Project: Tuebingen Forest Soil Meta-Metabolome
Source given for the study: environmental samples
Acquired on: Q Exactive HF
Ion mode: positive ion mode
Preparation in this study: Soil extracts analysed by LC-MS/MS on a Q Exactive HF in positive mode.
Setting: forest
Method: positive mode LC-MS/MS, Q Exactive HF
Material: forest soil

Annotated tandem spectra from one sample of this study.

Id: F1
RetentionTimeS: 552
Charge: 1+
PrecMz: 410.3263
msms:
- [74.0970, 1.00]
- [203.1064, 0.26, "C13H15O2+"]
- [57.0705, 0.12, "C4H9+"]
- [81.0703, 0.09, "C6H9+"]
- [95.0857, 0.07, "C7H11+"]
- [107.0855, 0.07, "C8H11+"]
- [133.1011, 0.06]
- [109.1013, 0.06, "C8H13+"]
- [121.1011, 0.06]
- [119.0856, 0.05, "C9H11+"]
- [135.1163, 0.05, "C10H15+"]
- [93.0699, 0.05, "C7H9+"]
- [89.0601, 0.05]
- [75.1003, 0.04]
- [145.1008, 0.04]
- [149.1325, 0.04]
- [69.0705, 0.04]
- [55.0548, 0.04]
- [157.1011, 0.03]
- [161.1322, 0.03]
- [159.1173, 0.03]
- [147.0796, 0.03]
- [224.8680, 0.03]
- [83.0859, 0.03]
- [133.0648, 0.03]
- [175.1481, 0.03]
- [131.0852, 0.03]
- [90.9770, 0.03]
Call: Composition C24H44NO4+; not identified further.

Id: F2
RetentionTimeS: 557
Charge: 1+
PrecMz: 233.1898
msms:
- [123.1168, 1.00, "C9H15+"]
- [233.1897, 0.45, "C16H25O+ (precursor)"]
- [123.0806, 0.41, "C8H11O+"]
- [81.0704, 0.38, "C6H9+"]
- [109.0650, 0.27, "C7H9O+"]
- [215.1792, 0.22, "C16H23+ (loss of H2O)"]
- [124.1202, 0.11]
- [67.0548, 0.08, "C5H7+"]
- [111.0807, 0.08, "C7H11O+"]
- [95.0859, 0.08, "C7H11+"]
- [119.0856, 0.07, "C9H11+"]
- [97.0651, 0.07, "C6H9O+"]
- [159.1167, 0.07, "C12H15+ (loss of C4H10O)"]
- [133.1011, 0.06]
- [109.1014, 0.05, "C8H13+"]
- [145.1011, 0.05, "C11H13+ (loss of C5H12O)"]
- [216.1827, 0.04]
- [121.1013, 0.04]
- [137.0961, 0.04]
- [124.0839, 0.04]
- [173.1324, 0.04]
- [175.1481, 0.03]
- [107.0858, 0.03]
- [187.1480, 0.03]
- [135.1167, 0.03]
- [69.0705, 0.03]
- [82.0737, 0.03]
- [110.0683, 0.02]
Call: Composition C16H25O+; not identified further.

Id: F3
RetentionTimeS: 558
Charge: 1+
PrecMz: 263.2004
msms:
- [121.1014, 1.00]
- [97.0652, 0.58, "C6H9O+"]
- [95.0860, 0.48, "C7H11+"]
- [109.1015, 0.37, "C8H13+"]
- [81.0704, 0.31, "C6H9+"]
- [123.1169, 0.25, "C9H15+"]
- [107.0859, 0.22, "C8H11+"]
- [149.1326, 0.21, "C11H17+"]
- [93.0703, 0.20, "C7H9+"]
- [205.1591, 0.20, "C14H21O+ (loss of C3H6O)"]
- [177.1637, 0.20, "C13H21+ (loss of C4H6O2)"]
- [69.0705, 0.20, "C5H9+"]
- [135.1169, 0.19, "C10H15+"]
- [137.1326, 0.19, "C10H17+"]
- [181.1223, 0.17, "C11H17O2+ (loss of C6H10)"]
- [263.1985, 0.17, "C17H27O2+ (precursor)"]
- [163.1482, 0.17, "C12H19+"]
- [161.1325, 0.15, "C12H17+"]
- [147.1168, 0.14, "C11H15+"]
- [217.1949, 0.14, "C16H25+ (loss of CH2O2)"]
- [205.1944, 0.14, "C15H25+ (loss of C2H2O2)"]
- [60.0451, 0.13]
- [191.1794, 0.13, "C14H23+ (loss of C3H4O2)"]
- [245.1905, 0.12, "C17H25O+ (loss of H2O)"]
- [83.0861, 0.11, "C6H11+"]
- [133.1012, 0.11]
- [67.0549, 0.10, "C5H7+"]
- [119.0858, 0.10, "C9H11+"]
Call: Composition C17H27O2+; not identified further.

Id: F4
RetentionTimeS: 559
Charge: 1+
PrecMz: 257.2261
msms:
- [257.2261, 1.00, "C19H29+ (precursor)"]
- [133.1012, 0.72]
- [201.1637, 0.47, "C15H21+ (loss of C4H8)"]
- [95.0860, 0.34, "C7H11+"]
- [187.1481, 0.29, "C14H19+ (loss of C5H10)"]
- [159.1168, 0.24, "C12H15+ (loss of C7H14)"]
- [173.1325, 0.23, "C13H17+ (loss of C6H12)"]
- [109.1015, 0.23, "C8H13+"]
- [121.1013, 0.23]
- [145.1012, 0.22, "C11H13+"]
- [119.0857, 0.21, "C9H11+"]
- [81.0704, 0.21, "C6H9+"]
- [215.1794, 0.21, "C16H23+ (loss of C3H6)"]
- [105.0702, 0.20, "C8H9+"]
- [149.1326, 0.19, "C11H17+"]
- [161.1326, 0.19, "C12H17+ (loss of C7H12)"]
- [69.0705, 0.18, "C5H9+"]
- [107.0859, 0.18, "C8H11+"]
- [147.1169, 0.18, "C11H15+"]
- [175.1482, 0.15, "C13H19+ (loss of C6H10)"]
- [163.1481, 0.14, "C12H19+ (loss of C7H10)"]
- [135.1169, 0.14, "C10H15+"]
- [123.1169, 0.11, "C9H15+"]
- [93.0703, 0.10, "C7H9+"]
- [131.0856, 0.09, "C10H11+"]
- [134.1046, 0.09]
- [202.1673, 0.08]
- [83.0861, 0.08, "C6H11+"]
Call: Composition C19H29+; not identified further.

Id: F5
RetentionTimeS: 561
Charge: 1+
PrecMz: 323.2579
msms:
- [191.1794, 1.00, "C14H23+"]
- [305.2474, 0.28, "C20H33O2+ (loss of H2O)"]
- [95.0860, 0.28, "C7H11+"]
- [149.1325, 0.27, "C11H17+"]
- [109.1015, 0.26, "C8H13+"]
- [123.1170, 0.24, "C9H15+"]
- [135.1169, 0.21, "C10H15+"]
- [107.0859, 0.19, "C8H11+"]
- [69.0341, 0.18, "C4H5O+"]
- [192.1828, 0.17]
- [121.1014, 0.17]
- [81.0704, 0.16, "C6H9+"]
- [93.0704, 0.11, "C7H9+"]
- [69.0705, 0.10, "C5H9+"]
- [163.1481, 0.09, "C12H19+"]
- [306.2505, 0.08]
- [137.1325, 0.08, "C10H17+"]
- [83.0861, 0.07, "C6H11+"]
- [105.0702, 0.07, "C8H9+"]
- [161.1322, 0.07, "C12H17+"]
- [133.1012, 0.07]
- [119.0858, 0.07, "C9H11+"]
- [147.1169, 0.07, "C11H15+"]
- [97.1015, 0.06, "C7H13+"]
- [217.1950, 0.05, "C16H25+"]
- [159.1170, 0.05, "C12H15+"]
- [87.0445, 0.04, "C4H7O2+"]
- [55.0550, 0.04, "C4H7+"]
Call: Ion C20H35O3+, likely [M+H]+ of C20H34O3; structure open.

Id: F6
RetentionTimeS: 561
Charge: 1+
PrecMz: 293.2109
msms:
- [81.0704, 1.00, "C6H9+"]
- [95.0859, 0.75, "C7H11+"]
- [123.1169, 0.67, "C9H15+"]
- [109.1015, 0.62, "C8H13+"]
- [121.1013, 0.47]
- [163.0577, 0.44]
- [107.0858, 0.44, "C8H11+"]
- [69.0705, 0.41, "C5H9+"]
- [149.1325, 0.41, "C11H17+"]
- [93.0703, 0.41, "C7H9+"]
- [207.1170, 0.40]
- [135.1169, 0.38, "C10H15+"]
- [133.1013, 0.35]
- [275.2359, 0.34]
- [67.0549, 0.34, "C5H7+"]
- [257.2257, 0.28]
- [83.0860, 0.28, "C6H11+"]
- [119.0858, 0.28, "C9H11+"]
- [249.1638, 0.27]
- [147.1169, 0.26, "C11H15+"]
- [57.0706, 0.25, "C4H9+"]
- [137.1324, 0.24, "C10H17+"]
- [161.1326, 0.23, "C12H17+"]
- [163.1481, 0.22, "C12H19+"]
- [137.0961, 0.22, "C9H13O+"]
- [149.0420, 0.21]
- [55.0549, 0.20, "C4H7+"]
- [151.1117, 0.20, "C10H15O+"]
Call: Composition C18H29O3+; not identified further.

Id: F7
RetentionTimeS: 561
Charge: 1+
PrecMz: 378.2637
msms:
- [74.0970, 1.00]
- [191.1794, 0.46, "C14H23+"]
- [95.0860, 0.13, "C7H11+"]
- [57.0706, 0.12, "C4H9+"]
- [107.0859, 0.11, "C8H11+"]
- [109.1015, 0.10, "C8H13+"]
- [135.1168, 0.09, "C10H15+"]
- [121.1014, 0.09]
- [181.1220, 0.08, "C11H17O2+"]
- [192.1830, 0.08]
- [81.0704, 0.06, "C6H9+"]
- [149.1324, 0.06, "C11H17+"]
- [75.1003, 0.06]
- [93.0703, 0.05, "C7H9+"]
- [133.1012, 0.05]
- [119.0859, 0.05, "C9H11+"]
- [149.0964, 0.04, "C10H13O+"]
- [69.0704, 0.04, "C5H9+"]
- [123.1171, 0.03]
- [105.0702, 0.03]
- [89.0603, 0.03]
- [159.1171, 0.03]
- [147.1174, 0.03]
- [137.1326, 0.03]
- [145.1013, 0.03]
- [301.2165, 0.03]
- [83.0861, 0.03]
- [187.1478, 0.02]
Call: Composition C22H36NO4+; not identified further.

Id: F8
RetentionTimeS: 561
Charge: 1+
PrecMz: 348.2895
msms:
- [74.0970, 1.00, "C4H12N+"]
- [191.1793, 0.72, "C14H23+"]
- [147.1168, 0.59, "C11H15+"]
- [109.1014, 0.57, "C8H13+"]
- [95.0859, 0.55, "C7H11+"]
- [121.1013, 0.46]
- [107.0858, 0.43, "C8H11+"]
- [81.0704, 0.40, "C6H9+"]
- [135.1168, 0.40, "C10H15+"]
- [133.1011, 0.38]
- [123.1169, 0.34, "C9H15+"]
- [119.0857, 0.31, "C9H11+"]
- [161.1325, 0.31, "C12H17+"]
- [163.1481, 0.28, "C12H19+"]
- [149.1325, 0.28, "C11H17+"]
- [69.0705, 0.25, "C5H9+"]
- [271.2415, 0.24, "C20H31+ (loss of C2H7NO2)"]
- [93.0703, 0.23, "C7H9+"]
- [113.0962, 0.23, "C7H13O+"]
- [175.1484, 0.20, "C13H19+"]
- [159.1168, 0.20, "C12H15+"]
- [60.0451, 0.19, "C2H6NO+"]
- [330.2798, 0.19, "C22H36NO+ (loss of H2O)"]
- [105.0701, 0.18, "C8H9+"]
- [173.1323, 0.18, "C13H17+"]
- [271.2052, 0.17, "C19H27O+ (loss of C3H11NO)"]
- [57.0706, 0.16, "C4H9+"]
- [145.1010, 0.16, "C11H13+"]
Call: Composition C22H38NO2+; not identified further.

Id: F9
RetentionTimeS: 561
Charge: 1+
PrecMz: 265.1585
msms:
- [195.1167, 1.00, "C15H15+ (loss of C4H6O)"]
- [265.1584, 0.44, "C19H21O+ (precursor)"]
- [247.1480, 0.22, "C19H19+ (loss of H2O)"]
- [232.1245, 0.20, "C18H16+•"]
- [196.1201, 0.18]
- [207.1167, 0.10, "C16H15+ (loss of C3H6O)"]
- [250.1349, 0.10]
- [221.1324, 0.07, "C17H17+ (loss of C2H4O)"]
- [222.1394, 0.06]
- [225.1272, 0.06, "C16H17O+ (loss of C3H4)"]
- [223.1472, 0.06]
- [248.1514, 0.05]
- [217.1011, 0.05, "C17H13+ (loss of C2H8O)"]
- [233.1279, 0.04]
- [181.1010, 0.04]
- [193.1008, 0.03]
- [95.0859, 0.03]
- [219.1164, 0.03]
- [206.1086, 0.03]
- [237.1635, 0.02]
- [208.1208, 0.02]
- [155.0854, 0.02]
- [251.1380, 0.02]
- [85.0653, 0.02]
- [192.0931, 0.02]
- [179.0854, 0.02]
- [224.1191, 0.02]
- [206.1981, 0.02]
Call: Composition C19H21O+; not identified further.

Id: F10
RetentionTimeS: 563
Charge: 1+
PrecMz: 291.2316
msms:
- [291.2313, 1.00, "C19H31O2+ (precursor)"]
- [191.1792, 0.85, "C14H23+"]
- [123.1169, 0.59, "C9H15+"]
- [149.1324, 0.57, "C11H17+"]
- [109.1014, 0.53, "C8H13+"]
- [95.0859, 0.53, "C7H11+"]
- [121.1013, 0.50]
- [81.0704, 0.49, "C6H9+"]
- [107.0858, 0.45, "C8H11+"]
- [163.1480, 0.43, "C12H19+"]
- [275.2364, 0.42]
- [135.1168, 0.40, "C10H15+"]
- [69.0705, 0.36, "C5H9+"]
- [257.2261, 0.28]
- [217.1948, 0.28, "C16H25+ (loss of C3H6O2)"]
- [93.0703, 0.27, "C7H9+"]
- [161.1324, 0.26, "C12H17+"]
- [133.1011, 0.26]
- [147.1167, 0.25, "C11H15+"]
- [119.0856, 0.21, "C9H11+"]
- [97.1015, 0.21, "C7H13+"]
- [137.1325, 0.21, "C10H17+"]
- [83.0860, 0.20, "C6H11+"]
- [137.0961, 0.19, "C9H13O+"]
- [175.1480, 0.18, "C13H19+"]
- [273.2208, 0.17, "C19H29O+ (loss of H2O)"]
- [187.1480, 0.16, "C14H19+"]
- [192.1828, 0.14]
Call: Composition C19H31O2+; not identified further.

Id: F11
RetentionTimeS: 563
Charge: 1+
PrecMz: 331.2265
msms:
- [271.2055, 1.00, "C19H27O+ (loss of C2H4O2)"]
- [331.2271, 0.58, "C21H31O3+ (precursor)"]
- [109.1015, 0.47, "C8H13+"]
- [95.0860, 0.43, "C7H11+"]
- [191.1795, 0.40, "C14H23+"]
- [107.0858, 0.38, "C8H11+"]
- [121.1014, 0.37]
- [81.0704, 0.31, "C6H9+"]
- [255.2104, 0.30, "C19H27+ (loss of C2H4O3)"]
- [273.2200, 0.29]
- [135.1169, 0.27, "C10H15+"]
- [123.1170, 0.24, "C9H15+"]
- [257.1889, 0.24]
- [272.2079, 0.24]
- [133.1014, 0.23]
- [147.1169, 0.23, "C11H15+"]
- [93.0703, 0.23, "C7H9+"]
- [69.0705, 0.22, "C5H9+"]
- [119.0857, 0.22, "C9H11+"]
- [159.1169, 0.20, "C12H15+"]
- [314.2484, 0.20]
- [145.1012, 0.19, "C11H13+"]
- [285.2202, 0.18]
- [149.1326, 0.18, "C11H17+"]
- [253.1949, 0.17, "C19H25+ (loss of C2H6O3)"]
- [161.1325, 0.17, "C12H17+"]
- [147.0804, 0.17, "C10H11O+"]
- [105.0702, 0.15, "C8H9+"]
Call: Ion C21H31O3+, likely [M+H]+ of C21H30O3; structure open.

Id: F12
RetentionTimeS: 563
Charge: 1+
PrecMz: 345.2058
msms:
- [165.0910, 1.00, "C10H13O2+"]
- [285.1845, 0.80, "C19H25O2+ (loss of C2H4O2)"]
- [243.1377, 0.54, "C16H19O2+"]
- [191.1066, 0.34, "C12H15O2+"]
- [225.1272, 0.27, "C16H17O+"]
- [205.1223, 0.21, "C13H17O2+"]
- [286.1881, 0.19]
- [267.1741, 0.18, "C19H23O+ (loss of C2H6O3)"]
- [166.0944, 0.13]
- [121.1014, 0.12]
- [244.1412, 0.11]
- [95.0860, 0.10, "C7H11+"]
- [163.0754, 0.08, "C10H11O2+"]
- [217.1223, 0.08, "C14H17O2+"]
- [107.0859, 0.08, "C8H11+"]
- [81.0704, 0.07, "C6H9+"]
- [149.0597, 0.07, "C9H9O2+"]
- [229.1222, 0.07, "C15H17O2+"]
- [313.1796, 0.06, "C20H25O3+ (loss of CH4O)"]
- [215.1068, 0.06, "C14H15O2+"]
- [109.0651, 0.06, "C7H9O+"]
- [226.1311, 0.06]
- [197.1322, 0.06, "C15H17+"]
- [187.0753, 0.05, "C12H11O2+"]
- [133.1012, 0.05]
- [177.0910, 0.05, "C11H13O2+"]
- [192.1100, 0.05]
- [137.0598, 0.05, "C8H9O2+"]
Call: Ion C21H29O4+, likely [M+H]+ of C21H28O4; structure open.
Candidates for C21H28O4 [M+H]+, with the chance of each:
- COC(=O)C12CCCC(C)(C)C1CCC1=C2C(=O)C(=O)C(C(C)C)=C1 (0.05)
- COC(=O)C1=C(C)C2CCc3c(O)c(C(C)C)cc(O)c3C2(C)CC1 (in silico) (0.05)
- none of these (0.90)

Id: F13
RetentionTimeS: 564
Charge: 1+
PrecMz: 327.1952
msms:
- [267.1740, 1.00, "C19H23O+ (loss of C2H4O2)"]
- [225.1271, 0.70, "C16H17O+"]
- [268.1775, 0.23]
- [173.0961, 0.17, "C12H13O+"]
- [213.1273, 0.15, "C15H17O+"]
- [226.1307, 0.13]
- [85.0653, 0.13, "C5H9O+"]
- [312.0968, 0.09]
- [224.1194, 0.09]
- [197.0962, 0.07, "C14H13O+"]
- [207.1168, 0.07, "C16H15+"]
- [269.1873, 0.06]
- [327.1926, 0.06, "C21H27O3+ (precursor)"]
- [197.1319, 0.06, "C15H17+"]
- [295.1691, 0.05, "C20H23O2+ (loss of CH4O)"]
- [227.1421, 0.05]
- [81.0704, 0.05, "C6H9+"]
- [155.0854, 0.05, "C12H11+"]
- [171.0805, 0.05, "C12H11O+"]
- [95.0859, 0.05, "C7H11+"]
- [97.0651, 0.04, "C6H9O+"]
- [107.0859, 0.04, "C8H11+"]
- [109.0650, 0.04]
- [239.1430, 0.04]
- [109.1014, 0.04]
- [253.1222, 0.03]
- [127.0755, 0.03]
- [239.1793, 0.03]
Call: Composition C21H27O3+; not identified further.
Candidates, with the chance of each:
- COC(=O)C1(C)CCCC2(C)C1=CC(=O)c1cc(C(C)C)ccc12 as [M+H]+ (0.44)
- COC(=O)C1(C)CCCC2(C)c3ccc(C(C)C)cc3C(=O)C(O)C12 as [M+H-H2O]+ (0.16)
- none of these (0.40)

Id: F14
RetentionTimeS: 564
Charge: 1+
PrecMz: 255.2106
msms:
- [173.1324, 1.00, "C13H17+ (loss of C6H10)"]
- [185.1324, 0.32, "C14H17+ (loss of C5H10)"]
- [131.0856, 0.27, "C10H11+"]
- [174.1358, 0.16]
- [159.1168, 0.09, "C12H15+ (loss of C7H12)"]
- [143.0855, 0.09, "C11H11+"]
- [186.1358, 0.05]
- [133.1013, 0.04]
- [117.0701, 0.04]
- [199.1481, 0.04]
- [83.0860, 0.03]
- [132.0889, 0.03]
- [171.1167, 0.03]
- [255.2100, 0.03, "C19H27+ (precursor)"]
- [129.0700, 0.03]
- [157.1012, 0.03]
- [55.0549, 0.03]
- [109.1015, 0.02]
- [69.0705, 0.02]
- [97.1016, 0.02]
- [213.1636, 0.02]
- [95.0860, 0.01]
- [57.0706, 0.01]
- [160.1200, 0.01]
- [144.0889, 0.01]
- [185.0948, 0.01]
- [81.0704, 0.01]
- [173.1597, 0.01]
Call: Composition C19H27+; not identified further.
Candidates, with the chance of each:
- 18-Norabieta-8,11,13-trien-4-ol, CC(C)c1ccc2c(c1)CCC1C(C)(O)CCCC21C as [M+H-H2O]+ (0.38)
- C=C1CCCC2(C)c3ccc(C(C)C)cc3CCC12 as [M+H]+ (0.17)
- CC1=CCC2(C)c3ccc(C(C)C)cc3CCC2C1 as [M+H]+ (0.04)
- none of these (0.41)

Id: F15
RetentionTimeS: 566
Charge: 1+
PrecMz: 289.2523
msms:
- [149.1325, 1.00, "C11H17+"]
- [191.1793, 0.70, "C14H23+ (loss of C6H10O)"]
- [135.1169, 0.60, "C10H15+"]
- [95.0860, 0.47, "C7H11+"]
- [121.1014, 0.45]
- [109.1015, 0.41, "C8H13+"]
- [107.0858, 0.38, "C8H11+"]
- [97.1016, 0.34, "C7H13+"]
- [81.0704, 0.33, "C6H9+"]
- [93.0703, 0.30, "C7H9+"]
- [83.0861, 0.28, "C6H11+"]
- [69.0705, 0.25, "C5H9+"]
- [123.1170, 0.16, "C9H15+"]
- [55.0549, 0.15, "C4H7+"]
- [147.1168, 0.13, "C11H15+"]
- [163.1481, 0.13, "C12H19+"]
- [192.1829, 0.12]
- [119.0857, 0.11, "C9H11+"]
- [133.1012, 0.11]
- [139.1118, 0.10, "C9H15O+"]
- [150.1358, 0.10]
- [111.1171, 0.10, "C8H15+"]
- [67.0549, 0.10, "C5H7+"]
- [57.0706, 0.09, "C4H9+"]
- [235.1692, 0.09]
- [175.1482, 0.08, "C13H19+"]
- [161.1324, 0.08, "C12H17+"]
- [79.0548, 0.08, "C6H7+"]
Call: Composition C20H33O+; not identified further.

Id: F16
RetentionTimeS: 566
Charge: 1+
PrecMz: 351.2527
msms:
- [291.2315, 1.00, "C19H31O2+ (loss of C2H4O2)"]
- [121.1013, 0.99]
- [273.2209, 0.95, "C19H29O+ (loss of C2H6O3)"]
- [149.1324, 0.75, "C11H17+"]
- [135.1168, 0.51, "C10H15+"]
- [109.1015, 0.39, "C8H13+"]
- [95.0859, 0.37, "C7H11+"]
- [123.1169, 0.34, "C9H15+"]
- [107.0858, 0.32, "C8H11+"]
- [83.0861, 0.32, "C6H11+"]
- [245.2262, 0.29, "C18H29+"]
- [81.0704, 0.29, "C6H9+"]
- [97.1016, 0.26, "C7H13+"]
- [274.2243, 0.25]
- [255.2105, 0.25, "C19H27+ (loss of C2H8O4)"]
- [292.2351, 0.24]
- [69.0705, 0.22, "C5H9+"]
- [147.1168, 0.22, "C11H15+"]
- [301.2159, 0.20, "C20H29O2+ (loss of CH6O2)"]
- [175.1481, 0.19, "C13H19+"]
- [163.1481, 0.18, "C12H19+"]
- [209.1534, 0.18, "C13H21O2+"]
- [93.0703, 0.17, "C7H9+"]
- [161.1324, 0.17, "C12H17+"]
- [119.0857, 0.15, "C9H11+"]
- [159.1168, 0.15, "C12H15+"]
- [55.0549, 0.13, "C4H7+"]
- [139.1117, 0.13, "C9H15O+"]
Call: Ion C21H35O4+, likely [M+H]+ of C21H34O4; structure open.

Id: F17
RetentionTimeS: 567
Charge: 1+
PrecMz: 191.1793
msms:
- [191.1793, 1.00, "C14H23+ (precursor)"]
- [135.1168, 0.80, "C10H15+ (loss of C4H8)"]
- [95.0859, 0.60, "C7H11+ (loss of C7H12)"]
- [121.1013, 0.57]
- [109.1015, 0.57, "C8H13+ (loss of C6H10)"]
- [107.0858, 0.40, "C8H11+ (loss of C6H12)"]
- [149.1325, 0.38, "C11H17+ (loss of C3H6)"]
- [69.0705, 0.29, "C5H9+"]
- [93.0703, 0.28, "C7H9+ (loss of C7H14)"]
- [83.0860, 0.17, "C6H11+"]
- [81.0704, 0.14, "C6H9+"]
- [147.1168, 0.12, "C11H15+ (loss of C3H8)"]
- [136.1202, 0.09]
- [55.0549, 0.09, "C4H7+"]
- [97.1016, 0.08, "C7H13+ (loss of C7H10)"]
- [123.1169, 0.08, "C9H15+ (loss of C5H8)"]
- [133.1012, 0.07]
- [67.0549, 0.07, "C5H7+"]
- [79.0548, 0.07, "C6H7+"]
- [105.0702, 0.07, "C8H9+ (loss of C6H14)"]
- [122.1047, 0.06]
- [57.0706, 0.06, "C4H9+"]
- [110.1048, 0.05]
- [119.0857, 0.04, "C9H11+ (loss of C5H12)"]
- [150.1365, 0.04]
- [96.0893, 0.04]
- [108.0892, 0.03]
- [91.0547, 0.03]
Call: Composition C14H23+; not identified further.

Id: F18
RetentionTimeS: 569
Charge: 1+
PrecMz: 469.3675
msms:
- [149.0233, 1.00, "C8H5O3+"]
- [109.1015, 0.95, "C8H13+"]
- [95.0860, 0.90, "C7H11+"]
- [133.1012, 0.81]
- [107.0858, 0.65, "C8H11+"]
- [69.0705, 0.62, "C5H9+"]
- [121.1014, 0.59]
- [135.1169, 0.58, "C10H15+"]
- [74.0970, 0.57]
- [81.0704, 0.54, "C6H9+"]
- [173.1325, 0.52, "C13H17+"]
- [119.0858, 0.47, "C9H11+"]
- [123.1170, 0.45, "C9H15+"]
- [159.1168, 0.44, "C12H15+"]
- [409.3109, 0.44, "C28H41O2+ (loss of C3H8O)"]
- [147.1169, 0.44, "C11H15+"]
- [125.0962, 0.43, "C8H13O+"]
- [93.0704, 0.38, "C7H9+"]
- [161.1326, 0.37, "C12H17+"]
- [149.0963, 0.35, "C10H13O+"]
- [145.1013, 0.35, "C11H13+"]
- [437.3406, 0.34]
- [105.0702, 0.30, "C8H9+"]
- [323.2368, 0.28, "C23H31O+"]
- [149.1326, 0.28, "C11H17+"]
- [187.1482, 0.27, "C14H19+"]
- [185.1323, 0.26, "C14H17+"]
- [171.1167, 0.26, "C13H15+"]
Call: Composition C31H49O3+; not identified further.

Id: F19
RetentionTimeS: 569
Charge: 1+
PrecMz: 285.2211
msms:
- [285.2223, 1.00, "C20H29O+ (precursor)"]
- [163.1116, 0.77, "C11H15O+"]
- [95.0859, 0.50, "C7H11+"]
- [81.0704, 0.46, "C6H9+"]
- [149.0961, 0.45, "C10H13O+"]
- [109.1014, 0.44, "C8H13+"]
- [107.0858, 0.42, "C8H11+"]
- [133.1012, 0.40]
- [123.1169, 0.39, "C9H15+"]
- [131.0855, 0.38, "C10H11+"]
- [147.0803, 0.37, "C10H11O+"]
- [69.0705, 0.33, "C5H9+"]
- [121.1013, 0.31]
- [119.0857, 0.31, "C9H11+"]
- [93.0703, 0.29, "C7H9+"]
- [145.1012, 0.28, "C11H13+"]
- [159.1168, 0.27, "C12H15+"]
- [105.0702, 0.26, "C8H9+"]
- [197.1325, 0.25, "C15H17+ (loss of C5H12O)"]
- [135.1168, 0.25, "C10H15+"]
- [171.1168, 0.24, "C13H15+"]
- [185.1323, 0.24, "C14H17+"]
- [173.1324, 0.23, "C13H17+"]
- [239.1793, 0.22, "C18H23+ (loss of C2H6O)"]
- [147.1167, 0.21, "C11H15+"]
- [157.1011, 0.21, "C12H13+"]
- [143.0855, 0.19, "C11H11+"]
- [199.1479, 0.18, "C15H19+ (loss of C5H10O)"]
Call: Composition C20H29O+; not identified further.

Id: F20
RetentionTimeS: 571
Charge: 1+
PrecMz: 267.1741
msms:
- [225.1271, 1.00, "C16H17O+ (loss of C3H6)"]
- [155.0855, 0.65, "C12H11+"]
- [197.1324, 0.54, "C15H17+ (loss of C4H6O)"]
- [267.1742, 0.52, "C19H23O+ (precursor)"]
- [95.0859, 0.37, "C7H11+"]
- [173.1325, 0.32, "C13H17+ (loss of C6H6O)"]
- [81.0704, 0.30, "C6H9+"]
- [69.0705, 0.27, "C5H9+"]
- [209.1324, 0.27, "C16H17+ (loss of C3H6O)"]
- [57.0706, 0.24, "C4H9+"]
- [224.1195, 0.24, "C16H16O+•"]
- [185.1325, 0.24, "C14H17+ (loss of C5H6O)"]
- [213.1274, 0.24, "C15H17O+ (loss of C4H6)"]
- [227.1430, 0.24, "C16H19O+ (loss of C3H4)"]
- [207.1168, 0.22, "C16H15+ (loss of C3H8O)"]
- [183.1169, 0.22, "C14H15+ (loss of C5H8O)"]
- [109.1015, 0.22, "C8H13+"]
- [226.1311, 0.21]
- [199.1120, 0.21, "C14H15O+ (loss of C5H8)"]
- [171.0804, 0.20, "C12H11O+ (loss of C7H12)"]
- [159.1168, 0.19, "C12H15+"]
- [169.1011, 0.18, "C13H13+ (loss of C6H10O)"]
- [171.1167, 0.18, "C13H15+ (loss of C6H8O)"]
- [107.0858, 0.17, "C8H11+"]
- [211.1477, 0.16, "C16H19+ (loss of C3H4O)"]
- [83.0861, 0.16, "C6H11+"]
- [133.1011, 0.16]
- [147.0805, 0.16, "C10H11O+"]
Call: Composition C19H23O+; not identified further.

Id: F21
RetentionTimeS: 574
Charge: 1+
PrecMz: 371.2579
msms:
- [173.1325, 1.00, "C13H17+"]
- [133.1012, 0.66]
- [147.1168, 0.46, "C11H15+"]
- [267.2101, 0.46, "C20H27+"]
- [161.1324, 0.46, "C12H17+"]
- [307.2420, 0.43, "C23H31+ (loss of CH2O2 + H2O)"]
- [121.1014, 0.40]
- [185.1325, 0.35, "C14H17+"]
- [95.0860, 0.34, "C7H11+"]
- [159.1169, 0.29, "C12H15+"]
- [119.0858, 0.28, "C9H11+"]
- [109.1014, 0.27, "C8H13+"]
- [81.0704, 0.25, "C6H9+"]
- [225.1638, 0.25, "C17H21+"]
- [107.0858, 0.24, "C8H11+"]
- [283.2629, 0.22]
- [339.9901, 0.21]
- [131.0856, 0.20, "C10H11+"]
- [187.1118, 0.20, "C13H15O+"]
- [143.0856, 0.19, "C11H11+"]
- [105.0701, 0.19, "C8H9+"]
- [197.1322, 0.19, "C15H17+"]
- [135.1169, 0.19, "C10H15+"]
- [174.1362, 0.18]
- [93.0703, 0.17, "C7H9+"]
- [171.1168, 0.17, "C13H15+"]
- [69.0705, 0.16, "C5H9+"]
- [199.1479, 0.15, "C15H19+"]
Call: Composition C24H35O3+; not identified further.

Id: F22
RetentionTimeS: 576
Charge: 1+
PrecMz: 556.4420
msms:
- [89.0602, 1.00, "C4H9O2+"]
- [57.0706, 0.35, "C4H9+"]
- [74.0970, 0.34]
- [133.0860, 0.33]
- [71.0861, 0.26, "C5H11+"]
- [85.1017, 0.17, "C6H13+"]
- [177.1120, 0.08, "C8H17O4+"]
- [73.0654, 0.07, "C4H9O+"]
- [90.0635, 0.04]
- [87.0446, 0.04, "C4H7O2+"]
- [69.0705, 0.04]
- [117.0912, 0.04]
- [99.1171, 0.03]
- [95.0859, 0.03]
- [97.1015, 0.03]
- [83.0861, 0.03]
- [109.1015, 0.03]
- [173.1331, 0.03]
- [81.0705, 0.03]
- [121.1015, 0.03]
- [107.0858, 0.02]
- [134.0892, 0.02]
- [93.0704, 0.02]
- [145.1011, 0.02]
- [191.1800, 0.02]
- [147.1170, 0.02]
- [119.0857, 0.02]
- [55.0549, 0.02]
Call: Composition C28H62NO9+; not identified further. Likely class: Organooxygen compounds.
